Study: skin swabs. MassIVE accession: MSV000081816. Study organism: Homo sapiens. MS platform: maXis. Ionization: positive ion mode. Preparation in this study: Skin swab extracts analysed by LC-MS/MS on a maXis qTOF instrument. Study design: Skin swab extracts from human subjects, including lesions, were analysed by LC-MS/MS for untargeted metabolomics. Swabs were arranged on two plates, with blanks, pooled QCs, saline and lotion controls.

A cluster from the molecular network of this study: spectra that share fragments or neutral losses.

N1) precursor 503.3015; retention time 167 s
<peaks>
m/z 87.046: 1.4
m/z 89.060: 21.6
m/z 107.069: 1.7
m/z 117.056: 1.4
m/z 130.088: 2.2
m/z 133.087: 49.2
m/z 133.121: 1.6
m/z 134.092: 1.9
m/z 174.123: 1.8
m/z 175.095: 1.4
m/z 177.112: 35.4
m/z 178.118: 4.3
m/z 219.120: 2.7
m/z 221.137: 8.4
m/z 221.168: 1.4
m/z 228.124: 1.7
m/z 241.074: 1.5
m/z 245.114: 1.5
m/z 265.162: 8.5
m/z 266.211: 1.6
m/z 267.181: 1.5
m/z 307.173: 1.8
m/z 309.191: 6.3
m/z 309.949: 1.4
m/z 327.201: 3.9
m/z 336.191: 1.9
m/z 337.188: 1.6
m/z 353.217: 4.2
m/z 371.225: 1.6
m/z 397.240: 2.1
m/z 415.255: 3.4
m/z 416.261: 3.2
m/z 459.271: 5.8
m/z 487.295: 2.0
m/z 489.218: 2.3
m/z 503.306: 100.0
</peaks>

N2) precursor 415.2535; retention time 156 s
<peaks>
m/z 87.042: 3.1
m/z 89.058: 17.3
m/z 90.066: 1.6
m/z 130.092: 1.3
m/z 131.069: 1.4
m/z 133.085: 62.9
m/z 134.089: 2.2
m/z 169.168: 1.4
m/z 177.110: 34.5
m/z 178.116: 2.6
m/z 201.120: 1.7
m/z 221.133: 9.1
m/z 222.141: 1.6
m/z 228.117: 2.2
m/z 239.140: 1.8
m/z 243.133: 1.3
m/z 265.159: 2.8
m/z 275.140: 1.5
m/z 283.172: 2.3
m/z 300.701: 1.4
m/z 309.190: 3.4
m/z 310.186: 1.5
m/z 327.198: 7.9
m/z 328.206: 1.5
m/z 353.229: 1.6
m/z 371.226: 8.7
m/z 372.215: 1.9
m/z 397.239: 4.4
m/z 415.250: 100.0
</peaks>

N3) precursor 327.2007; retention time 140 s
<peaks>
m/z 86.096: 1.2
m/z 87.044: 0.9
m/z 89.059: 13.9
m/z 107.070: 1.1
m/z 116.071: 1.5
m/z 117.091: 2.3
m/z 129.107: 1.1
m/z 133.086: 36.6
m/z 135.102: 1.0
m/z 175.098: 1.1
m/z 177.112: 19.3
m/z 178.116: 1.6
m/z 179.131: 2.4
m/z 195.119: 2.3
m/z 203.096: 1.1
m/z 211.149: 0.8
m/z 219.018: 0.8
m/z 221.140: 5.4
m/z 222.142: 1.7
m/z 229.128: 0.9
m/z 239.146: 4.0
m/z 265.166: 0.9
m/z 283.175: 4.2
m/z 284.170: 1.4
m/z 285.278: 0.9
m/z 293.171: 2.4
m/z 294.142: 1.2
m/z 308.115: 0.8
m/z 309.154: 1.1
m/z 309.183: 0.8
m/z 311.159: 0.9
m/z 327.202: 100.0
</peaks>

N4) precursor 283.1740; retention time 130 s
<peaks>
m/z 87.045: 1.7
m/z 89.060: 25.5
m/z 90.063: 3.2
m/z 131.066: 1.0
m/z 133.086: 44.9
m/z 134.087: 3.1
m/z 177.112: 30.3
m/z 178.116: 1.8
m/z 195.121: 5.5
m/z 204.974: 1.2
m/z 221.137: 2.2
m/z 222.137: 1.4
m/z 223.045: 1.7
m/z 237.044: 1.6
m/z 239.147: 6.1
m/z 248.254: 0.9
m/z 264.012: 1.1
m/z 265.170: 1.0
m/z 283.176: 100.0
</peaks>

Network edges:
N1 = N2 +C4H8O2 (88.048)
N2 = N4 +C6H12O3 (132.080)
N2 = N3 +C4H8O2 (88.053)

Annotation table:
N1: Tentative: undecaethylene glycol (C22H46O12, [M+H]+), OCCOCCOCCOCCOCCOCCOCCOCCOCCOCCOCCO, or a close isomer.
N2: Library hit: Nonaethylene glycol; C18H38O10; [M+H]+; OCCOCCOCCOCCOCCOCCOCCOCCOCCO.
N4: Putatively Hexaethylene glycol (C12H26O7, [M+H]+): OCCOCCOCCOCCOCCOCCO
N3: Ion formula C14H31O8+; adduct and structure open. Likely class: Organooxygen compounds.
